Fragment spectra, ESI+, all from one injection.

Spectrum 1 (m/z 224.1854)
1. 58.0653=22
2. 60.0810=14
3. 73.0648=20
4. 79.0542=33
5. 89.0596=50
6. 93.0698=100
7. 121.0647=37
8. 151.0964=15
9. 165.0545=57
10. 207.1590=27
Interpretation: Composition C10H26NO4+; not identified further. (p = 0.99). tR 362 s.
Annotated peaks: 73.0648 = C4H9O+ (loss of C6H17NO3); 79.0542 = C6H7+ (loss of C4H19NO4); 89.0596 = C4H9O2+ (loss of C6H17NO2); 93.0698 = C7H9+ (loss of C3H17NO4); 151.0964 = C6H15O4+ (loss of C4H11N); 207.1590 = C10H23O4+ (loss of NH3)

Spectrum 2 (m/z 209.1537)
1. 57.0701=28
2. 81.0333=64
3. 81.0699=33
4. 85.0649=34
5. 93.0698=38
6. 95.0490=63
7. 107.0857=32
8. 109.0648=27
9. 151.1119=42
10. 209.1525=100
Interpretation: Composition C13H21O2+; not identified further. (p = 1.00). tR 369 s.
Annotated peaks: 57.0701 = C4H9+ (loss of C9H12O2); 81.0333 = C5H5O+ (loss of C8H16O); 81.0699 = C6H9+ (loss of C7H12O2); 85.0649 = C5H9O+ (loss of C8H12O); 93.0698 = C7H9+ (loss of C6H12O2); 95.0490 = C6H7O+ (loss of C7H14O); 107.0857 = C8H11+ (loss of C5H10O2); 109.0648 = C7H9O+ (loss of C6H12O); 151.1119 = C10H15O+ (loss of C3H6O); 209.1525 = precursor

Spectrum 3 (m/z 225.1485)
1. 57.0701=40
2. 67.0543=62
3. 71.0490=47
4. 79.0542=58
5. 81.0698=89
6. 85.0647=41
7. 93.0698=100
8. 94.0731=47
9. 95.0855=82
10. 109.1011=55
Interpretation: Composition C13H21O3+; not identified further. (p = 0.99). tR 370 s.
Annotated peaks: 57.0701 = C4H9+ (loss of C9H12O3); 67.0543 = C5H7+ (loss of C8H14O3); 71.0490 = C4H7O+ (loss of C9H14O2); 79.0542 = C6H7+ (loss of C7H14O3); 81.0698 = C6H9+ (loss of C7H12O3); 85.0647 = C5H9O+ (loss of C8H12O2); 93.0698 = C7H9+ (loss of C6H12O3); 95.0855 = C7H11+ (loss of C6H10O3); 109.1011 = C8H13+ (loss of C5H8O3)

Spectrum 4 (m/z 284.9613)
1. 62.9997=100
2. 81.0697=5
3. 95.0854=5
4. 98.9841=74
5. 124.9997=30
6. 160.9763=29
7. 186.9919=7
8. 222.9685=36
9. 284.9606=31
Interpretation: Putatively Tris(2-chloroethyl) phosphate (C6H12Cl3O4P, [M+H]+): O=P(OCCCl)(OCCCl)OCCCl. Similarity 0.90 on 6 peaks. tR 371 s.

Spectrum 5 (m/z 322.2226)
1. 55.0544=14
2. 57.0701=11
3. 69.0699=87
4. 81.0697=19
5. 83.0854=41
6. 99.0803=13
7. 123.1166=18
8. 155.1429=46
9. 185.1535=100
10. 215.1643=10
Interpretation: C15H32NO6+; most likely C15H28O6 as [M+NH4]+. No structure assigned. (p = 0.99). tR 371 s.
Candidates for C15H28O6 [M+NH4]+, with the chance of each: 9-(acetyloxymethoxy)nonoxymethyl acetate, CC(=O)OCOCCCCCCCCCOCOC(C)=O, p=24%; other, p=76%
Annotated peaks: 55.0544 = C4H7+; 57.0701 = C4H9+; 69.0699 = C5H9+; 81.0697 = C6H9+; 83.0854 = C6H11+; 99.0803 = C6H11O+; 123.1166 = C9H15+ (loss of C6H17NO6); 155.1429 = C10H19O+ (loss of C5H13NO5); 185.1535 = C11H21O2+ (loss of C4H11NO4); 215.1643 = C12H23O3+ (loss of C3H9NO3)

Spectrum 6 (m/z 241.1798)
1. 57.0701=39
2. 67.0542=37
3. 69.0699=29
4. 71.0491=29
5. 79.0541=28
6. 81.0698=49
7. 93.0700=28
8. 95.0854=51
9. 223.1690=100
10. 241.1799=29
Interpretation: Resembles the [M+H]+ spectrum of FA 18:3;O (m/z 295.2268); the precursor differs by -C4H6. Ion C14H25O3+, neutral C14H24O3. Treat the relationship as a lead only. tR 372 s.
Annotated peaks: 57.0701 = C4H9+ (loss of C10H16O3); 67.0542 = C5H7+ (loss of C9H18O3); 69.0699 = C5H9+ (loss of C9H16O3); 71.0491 = C4H7O+ (loss of C10H18O2); 79.0541 = C6H7+ (loss of C8H18O3); 81.0698 = C6H9+ (loss of C8H16O3); 93.0700 = C7H9+ (loss of C7H16O3); 95.0854 = C7H11+ (loss of C7H14O3); 223.1690 = C14H23O2+ (loss of H2O); 241.1799 = precursor

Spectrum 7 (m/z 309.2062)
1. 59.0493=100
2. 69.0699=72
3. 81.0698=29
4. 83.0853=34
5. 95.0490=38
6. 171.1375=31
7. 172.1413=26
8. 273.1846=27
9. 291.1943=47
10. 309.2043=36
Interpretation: Composition C18H29O4+; not identified further. (p = 0.93). tR 373 s.
Annotated peaks: 59.0493 = C3H7O+; 69.0699 = C5H9+; 81.0698 = C6H9+; 83.0853 = C6H11+; 95.0490 = C6H7O+; 171.1375 = C10H19O2+ (loss of C8H10O2); 273.1846 = C18H25O2+ (loss of 2 H2O); 291.1943 = C18H27O3+ (loss of H2O); 309.2043 = precursor

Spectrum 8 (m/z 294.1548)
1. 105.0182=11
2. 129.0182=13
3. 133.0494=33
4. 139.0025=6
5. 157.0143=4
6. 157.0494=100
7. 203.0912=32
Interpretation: Neutral formula C12H20O7 ([M+NH4]+); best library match Triethyl citrate, SMILES CCOC(=O)CC(O)(CC(=O)OCC)C(=O)OCC. tR 375 s.
Annotated peaks: 105.0182 = C3H5O4+ (loss of C9H19NO3); 129.0182 = C5H5O4+ (loss of C7H19NO3); 133.0494 = C5H9O4+ (loss of C7H15NO3); 157.0494 = C7H9O4+ (loss of C5H15NO3); 203.0912 = C9H15O5+ (loss of C3H9NO2)

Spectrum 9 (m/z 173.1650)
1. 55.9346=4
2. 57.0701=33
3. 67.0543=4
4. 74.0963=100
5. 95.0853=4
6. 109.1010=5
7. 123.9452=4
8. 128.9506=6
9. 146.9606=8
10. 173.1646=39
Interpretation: C9H21N2O+; most likely C9H20N2O as [M+H]+. No structure assigned. (p = 0.93). tR 380 s.
Candidates for C9H20N2O [M+H]+, with the chance of each: N,N'-Dibutylurea, CCCCNC(=O)NCCCC, p=27%; other, p=73%
Annotated peaks: 57.0701 = C4H9+ (loss of C5H12N2O); 67.0543 = C5H7+ (loss of C4H14N2O); 74.0963 = C4H12N+ (loss of C5H9NO); 95.0853 = C7H11+ (loss of C2H10N2O); 109.1010 = C8H13+ (loss of CH8N2O); 173.1646 = precursor

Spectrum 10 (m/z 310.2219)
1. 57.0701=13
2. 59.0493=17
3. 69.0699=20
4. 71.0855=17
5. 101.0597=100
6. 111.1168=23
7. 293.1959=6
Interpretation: C14H32NO6+; most likely C14H28O6 as [M+NH4]+. No structure assigned. (p = 0.93). tR 383 s.
Annotated peaks: 57.0701 = C4H9+; 59.0493 = C3H7O+; 69.0699 = C5H9+; 71.0855 = C5H11+; 101.0597 = C5H9O2+; 111.1168 = C8H15+ (loss of C6H17NO6); 293.1959 = C14H29O6+ (loss of NH3)

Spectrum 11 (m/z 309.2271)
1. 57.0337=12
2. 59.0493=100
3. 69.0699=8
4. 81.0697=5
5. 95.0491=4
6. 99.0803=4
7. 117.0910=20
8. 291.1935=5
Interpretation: C15H33O6+; most likely C15H32O6 as [M+H]+. No structure assigned. (p = 0.92). tR 383 s.
Candidates for C15H32O6 [M+H]+, with the chance of each: PPG (5), CC(O)COC(C)COC(C)COC(C)COC(C)CO, p=28%; CC(O)COCC(C)OC(C)COCC(C)OC(C)CO, p=8%; CC(O)COC(C)COCC(C)OCC(C)OCC(C)O, p=4%; OCCCOCCCOCCCOCCCOCCCO, p=3%; other, p=57%
Annotated peaks: 57.0337 = C3H5O+; 59.0493 = C3H7O+; 69.0699 = C5H9+; 81.0697 = C6H9+; 95.0491 = C6H7O+; 99.0803 = C6H11O+; 117.0910 = C6H13O2+ (loss of C9H20O4)

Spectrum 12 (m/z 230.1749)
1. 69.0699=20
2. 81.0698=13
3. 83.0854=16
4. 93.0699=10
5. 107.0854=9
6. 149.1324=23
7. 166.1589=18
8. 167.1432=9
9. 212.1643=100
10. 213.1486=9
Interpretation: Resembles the [M+H]+ spectrum of Dodecanedioic acid (O=C(O)CCCCCCCCCCC(=O)O, m/z 231.1591); the precursor differs by +HN -O. So [M+H]+ of C12H23NO3. Treat the relationship as a lead only. tR 387 s.
Annotated peaks: 69.0699 = C5H9+ (loss of C7H15NO3); 81.0698 = C6H9+ (loss of C6H15NO3); 83.0854 = C6H11+ (loss of C6H13NO3); 93.0699 = C7H9+ (loss of C5H15NO3); 107.0854 = C8H11+ (loss of C4H13NO3); 149.1324 = C11H17+ (loss of CH7NO3); 166.1589 = C11H20N+ (loss of CH2O2 + H2O); 167.1432 = C11H19O+ (loss of CH5NO2); 212.1643 = C12H22NO2+ (loss of H2O); 213.1486 = C12H21O3+ (loss of NH3)

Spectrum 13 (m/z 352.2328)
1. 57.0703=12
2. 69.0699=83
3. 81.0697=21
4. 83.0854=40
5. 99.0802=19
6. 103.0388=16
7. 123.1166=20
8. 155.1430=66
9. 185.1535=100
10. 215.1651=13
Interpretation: C16H34NO7+; most likely C16H30O7 as [M+NH4]+. No structure assigned. (p = 0.95). tR 390 s.
Annotated peaks: 57.0703 = C4H9+; 69.0699 = C5H9+; 81.0697 = C6H9+; 83.0854 = C6H11+; 99.0802 = C6H11O+; 103.0388 = C4H7O3+; 123.1166 = C9H15+; 155.1430 = C10H19O+ (loss of C6H15NO6); 185.1535 = C11H21O2+ (loss of C5H13NO5)

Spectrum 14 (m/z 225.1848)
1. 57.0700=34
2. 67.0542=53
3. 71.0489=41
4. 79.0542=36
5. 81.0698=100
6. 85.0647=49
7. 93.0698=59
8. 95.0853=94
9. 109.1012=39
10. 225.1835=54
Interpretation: Composition C14H25O2+; not identified further. (p = 0.99). tR 398 s.
Annotated peaks: 57.0700 = C4H9+ (loss of C10H16O2); 67.0542 = C5H7+ (loss of C9H18O2); 71.0489 = C4H7O+ (loss of C10H18O); 79.0542 = C6H7+ (loss of C8H18O2); 81.0698 = C6H9+ (loss of C8H16O2); 85.0647 = C5H9O+ (loss of C9H16O); 93.0698 = C7H9+ (loss of C7H16O2); 95.0853 = C7H11+ (loss of C7H14O2); 109.1012 = C8H13+ (loss of C6H12O2); 225.1835 = precursor

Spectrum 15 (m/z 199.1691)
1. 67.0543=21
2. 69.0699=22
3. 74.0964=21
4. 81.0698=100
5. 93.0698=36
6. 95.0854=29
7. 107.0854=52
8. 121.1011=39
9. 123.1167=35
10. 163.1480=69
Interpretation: Composition C12H23O2+; not identified further. (p = 1.00). tR 405 s.
Annotated peaks: 67.0543 = C5H7+ (loss of C7H16O2); 69.0699 = C5H9+ (loss of C7H14O2); 81.0698 = C6H9+ (loss of C6H14O2); 93.0698 = C7H9+ (loss of C5H14O2); 95.0854 = C7H11+ (loss of C5H12O2); 107.0854 = C8H11+ (loss of C4H12O2); 121.1011 = C9H13+ (loss of C3H10O2); 123.1167 = C9H15+ (loss of C3H8O2); 163.1480 = C12H19+ (loss of 2 H2O)

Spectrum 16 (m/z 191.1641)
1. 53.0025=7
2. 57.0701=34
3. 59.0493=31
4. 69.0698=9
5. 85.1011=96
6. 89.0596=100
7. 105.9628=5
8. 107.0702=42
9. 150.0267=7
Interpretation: C10H23O3+; most likely C10H22O3 as [M+H]+. No structure assigned. (p = 0.96). tR 409 s.
Candidates for C10H22O3 [M+H]+, with the chance of each: 2-[2-(Hexyloxy)ethoxy]ethanol, CCCCCCOCCOCCO, p=50%; 2-[2-(4-methylpentoxy)ethoxy]ethanol, CC(C)CCCOCCOCCO, p=3%; other, p=47%
Annotated peaks: 57.0701 = C4H9+ (loss of C6H14O3); 59.0493 = C3H7O+ (loss of C7H16O2); 69.0698 = C5H9+ (loss of C5H14O3); 85.1011 = C6H13+ (loss of C4H10O3); 89.0596 = C4H9O2+ (loss of C6H14O); 107.0702 = C4H11O3+ (loss of C6H12)

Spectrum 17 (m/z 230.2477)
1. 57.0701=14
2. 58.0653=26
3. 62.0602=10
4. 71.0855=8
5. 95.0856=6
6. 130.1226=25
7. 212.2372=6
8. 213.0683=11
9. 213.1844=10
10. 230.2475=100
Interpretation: Composition C14H32NO+; not identified further. (p = 0.99). tR 410 s.
Annotated peaks: 57.0701 = C4H9+ (loss of C10H23NO); 58.0653 = C3H8N+ (loss of C11H24O); 62.0602 = C2H8NO+ (loss of C12H24); 71.0855 = C5H11+ (loss of C9H21NO); 95.0856 = C7H11+ (loss of C7H21NO); 130.1226 = C7H16NO+ (loss of C7H16); 212.2372 = C14H30N+ (loss of H2O); 230.2475 = precursor

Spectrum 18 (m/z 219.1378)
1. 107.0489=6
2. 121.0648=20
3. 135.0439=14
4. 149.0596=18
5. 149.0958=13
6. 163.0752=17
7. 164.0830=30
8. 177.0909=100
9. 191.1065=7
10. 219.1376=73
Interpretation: Composition C14H19O2+; not identified further. (p = 0.99). tR 415 s.
Candidates for C14H18O2 [M+H]+, with the chance of each: 2,2,7,7-tetramethyl-3,6-dihydrofuro[3,2-g][1]benzofuran, CC1(C)Cc2ccc3c(c2O1)OC(C)(C)C3, p=12%; 3,8-dimethyl-2,3,4,7,8,9-hexahydropyrano[2,3-g]chromene, CC1COc2cc3c(cc2C1)OCC(C)C3, p=5%; 2,2-dimethyl-7-(2-methylprop-2-enoxy)-3H-1-benzofuran, C=C(C)COc1cccc2c1OC(C)(C)C2, p=4%; other, p=79%
Annotated peaks: 107.0489 = C7H7O+ (loss of C7H12O); 121.0648 = C8H9O+ (loss of C6H10O); 135.0439 = C8H7O2+ (loss of C6H12); 149.0596 = C9H9O2+ (loss of C5H10); 149.0958 = C10H13O+ (loss of C4H6O); 163.0752 = C10H11O2+ (loss of C4H8); 164.0830 = C10H12O2+•; 177.0909 = C11H13O2+ (loss of C3H6); 191.1065 = C12H15O2+ (loss of C2H4); 219.1376 = precursor

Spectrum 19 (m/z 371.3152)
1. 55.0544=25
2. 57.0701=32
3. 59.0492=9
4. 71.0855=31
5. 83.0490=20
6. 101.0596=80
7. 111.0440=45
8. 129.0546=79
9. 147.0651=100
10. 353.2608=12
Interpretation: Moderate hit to Di(2-ethylhexyl) adipate, C(C)C(CCCC)COC(=O)CCCCC(=O)OCC(CC)CCCC; C22H42O4 as [M+H]+. The formula is firmer than the structure. tR 420 s.
Annotated peaks: 55.0544 = C4H7+; 57.0701 = C4H9+; 59.0492 = C3H7O+; 71.0855 = C5H11+; 83.0490 = C5H7O+; 101.0596 = C5H9O2+; 111.0440 = C6H7O2+; 129.0546 = C6H9O3+; 147.0651 = C6H11O4+

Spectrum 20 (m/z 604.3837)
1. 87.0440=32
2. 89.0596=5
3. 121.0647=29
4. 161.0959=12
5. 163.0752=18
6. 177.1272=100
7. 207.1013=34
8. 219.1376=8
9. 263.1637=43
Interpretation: [M+NH4]+ of C34H50O8: Cc1cc(CCC(=O)OCCOCCOCCOC(=O)CCc2cc(C)c(O)c(C(C)(C)C)c2)cc(C(C)(C)C)c1O, or an isomer much like it. Likely class: Benzene and substituted derivatives. (p = 0.93). tR 420 s.
Candidates for C34H50O8 [M+NH4]+, with the chance of each: Cc1cc(CCC(=O)OCCOCCOCCOC(=O)CCc2cc(C)c(O)c(C(C)(C)C)c2)cc(C(C)(C)C)c1O, p=48%; other, p=52%
Annotated peaks: 87.0440 = C4H7O2+; 121.0647 = C8H9O+; 161.0959 = C11H13O+; 163.0752 = C10H11O2+; 177.1272 = C12H17O+; 207.1013 = C12H15O3+; 219.1376 = C14H19O2+; 263.1637 = C16H23O3+

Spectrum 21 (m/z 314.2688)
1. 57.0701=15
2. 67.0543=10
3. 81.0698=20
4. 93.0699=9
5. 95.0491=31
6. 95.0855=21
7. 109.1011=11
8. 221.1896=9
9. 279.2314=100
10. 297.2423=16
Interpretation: Composition C18H36NO3+; not identified further. (p = 1.00). tR 423 s.
Annotated peaks: 57.0701 = C4H9+; 67.0543 = C5H7+; 81.0698 = C6H9+; 93.0699 = C7H9+; 95.0491 = C6H7O+; 95.0855 = C7H11+; 109.1011 = C8H13+; 221.1896 = C15H25O+ (loss of C3H11NO2); 279.2314 = C18H31O2+ (loss of H2O + NH3); 297.2423 = C18H33O3+ (loss of NH3)

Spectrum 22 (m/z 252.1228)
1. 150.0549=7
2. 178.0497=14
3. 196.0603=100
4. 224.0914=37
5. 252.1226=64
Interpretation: Composition C13H18NO4+; not identified further. (p = 1.00). tR 428 s.
Annotated peaks: 150.0549 = C8H8NO2+ (loss of C5H10O2); 178.0497 = C9H8NO3+ (loss of C4H10O); 196.0603 = C9H10NO4+ (loss of C4H8); 224.0914 = C11H14NO4+ (loss of C2H4); 252.1226 = precursor

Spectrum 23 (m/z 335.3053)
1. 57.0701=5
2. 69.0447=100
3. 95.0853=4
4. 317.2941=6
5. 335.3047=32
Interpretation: C21H39N2O+; most likely C21H38N2O as [M+H]+. No structure assigned. (p = 0.81). tR 430 s.
Annotated peaks: 57.0701 = C4H9+; 69.0447 = C3H5N2+; 95.0853 = C7H11+; 317.2941 = C21H37N2+ (loss of H2O); 335.3047 = precursor

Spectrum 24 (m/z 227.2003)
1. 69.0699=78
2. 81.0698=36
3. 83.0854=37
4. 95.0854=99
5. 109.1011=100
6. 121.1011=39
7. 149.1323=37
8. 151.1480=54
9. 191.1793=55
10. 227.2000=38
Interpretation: C14H27O2+; most likely C14H26O2 as [M+H]+. No structure assigned. (p = 0.93). tR 434 s.
Annotated peaks: 69.0699 = C5H9+ (loss of C9H18O2); 81.0698 = C6H9+ (loss of C8H18O2); 83.0854 = C6H11+ (loss of C8H16O2); 95.0854 = C7H11+ (loss of C7H16O2); 109.1011 = C8H13+ (loss of C6H14O2); 121.1011 = C9H13+ (loss of C5H14O2); 149.1323 = C11H17+ (loss of C3H10O2); 151.1480 = C11H19+ (loss of C3H8O2); 191.1793 = C14H23+ (loss of 2 H2O); 227.2000 = precursor

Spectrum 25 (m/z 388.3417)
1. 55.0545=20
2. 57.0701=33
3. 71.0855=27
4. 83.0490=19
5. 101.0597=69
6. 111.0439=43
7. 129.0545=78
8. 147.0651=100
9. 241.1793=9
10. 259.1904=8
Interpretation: [M+NH4]+ of C22H42O4: Di(2-ethylhexyl) adipate, CCCCC(CC)COC(=O)CCCCC(=O)OCC(CC)CCCC. (p = 0.90). tR 440 s.
Candidates for C22H42O4 [M+NH4]+, with the chance of each: Di(2-ethylhexyl) adipate, CCCCC(CC)COC(=O)CCCCC(=O)OCC(CC)CCCC, p=90%; other, p=10%
Annotated peaks: 55.0545 = C4H7+; 57.0701 = C4H9+; 71.0855 = C5H11+; 83.0490 = C5H7O+; 101.0597 = C5H9O2+; 111.0439 = C6H7O2+; 129.0545 = C6H9O3+; 147.0651 = C6H11O4+; 259.1904 = C14H27O4+ (loss of C8H19N)

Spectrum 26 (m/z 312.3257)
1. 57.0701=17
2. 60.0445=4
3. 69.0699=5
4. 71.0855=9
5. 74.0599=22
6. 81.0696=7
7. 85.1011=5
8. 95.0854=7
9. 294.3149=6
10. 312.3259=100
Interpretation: C20H42NO+; most likely C20H41NO as [M+H]+. No structure assigned. (p = 0.83). tR 441 s.
Annotated peaks: 57.0701 = C4H9+; 60.0445 = C2H6NO+; 69.0699 = C5H9+; 71.0855 = C5H11+; 74.0599 = C3H8NO+; 81.0696 = C6H9+; 85.1011 = C6H13+; 95.0854 = C7H11+; 294.3149 = C20H40N+ (loss of H2O); 312.3259 = precursor

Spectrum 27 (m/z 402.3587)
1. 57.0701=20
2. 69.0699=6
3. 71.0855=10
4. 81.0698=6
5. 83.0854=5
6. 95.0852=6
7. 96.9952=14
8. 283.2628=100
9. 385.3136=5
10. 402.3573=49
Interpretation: Composition C23H48NO4+; not identified further. (p = 0.99). tR 446 s.
Candidates for C23H48NO4 [M]+, with the chance of each: 2-hexadecanoyloxyethyl-bis(2-hydroxyethyl)-methylazanium, CCCCCCCCCCCCCCCC(=O)OCC[N+](C)(CCO)CCO, p=37%; other, p=63%
Annotated peaks: 57.0701 = C4H9+; 69.0699 = C5H9+; 71.0855 = C5H11+; 81.0698 = C6H9+; 83.0854 = C6H11+; 95.0852 = C7H11+; 283.2628 = C18H35O2+ (loss of C5H13NO2); 402.3573 = precursor

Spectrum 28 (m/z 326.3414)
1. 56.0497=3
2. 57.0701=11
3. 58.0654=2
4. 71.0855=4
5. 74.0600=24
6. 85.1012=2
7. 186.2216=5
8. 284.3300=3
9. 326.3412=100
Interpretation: Composition C21H44NO+; not identified further. (p = 1.00). tR 449 s.
Annotated peaks: 56.0497 = C3H6N+; 57.0701 = C4H9+; 58.0654 = C3H8N+; 71.0855 = C5H11+; 74.0600 = C3H8NO+; 85.1012 = C6H13+; 186.2216 = C12H28N+ (loss of C9H16O); 284.3300 = C19H42N+ (loss of C2H2O); 326.3412 = precursor

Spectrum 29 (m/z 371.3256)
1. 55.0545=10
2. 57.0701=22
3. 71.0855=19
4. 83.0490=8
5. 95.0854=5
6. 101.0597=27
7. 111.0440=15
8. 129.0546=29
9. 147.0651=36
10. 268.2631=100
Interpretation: Composition C21H43N2O3+; not identified further. (p = 1.00). tR 451 s.
Annotated peaks: 55.0545 = C4H7+; 57.0701 = C4H9+; 71.0855 = C5H11+; 83.0490 = C5H7O+; 95.0854 = C7H11+; 101.0597 = C5H9O2+; 111.0440 = C6H7O2+; 129.0546 = C6H9O3+; 268.2631 = C17H34NO+ (loss of C4H9NO2)

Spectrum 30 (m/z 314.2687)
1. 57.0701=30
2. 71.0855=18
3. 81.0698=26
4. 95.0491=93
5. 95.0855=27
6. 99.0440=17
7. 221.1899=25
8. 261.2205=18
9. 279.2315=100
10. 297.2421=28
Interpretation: Composition C18H36NO3+; not identified further. (p = 1.00). tR 459 s.
Annotated peaks: 57.0701 = C4H9+; 71.0855 = C5H11+; 81.0698 = C6H9+; 95.0491 = C6H7O+; 95.0855 = C7H11+; 99.0440 = C5H7O2+; 221.1899 = C15H25O+ (loss of C3H11NO2); 261.2205 = C18H29O+ (loss of 2 H2O + NH3); 279.2315 = C18H31O2+ (loss of H2O + NH3); 297.2421 = C18H33O3+ (loss of NH3)

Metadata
MS platform: Q Exactive
Run details: run type: blank
Title: BAAT knockout mouse metabolome
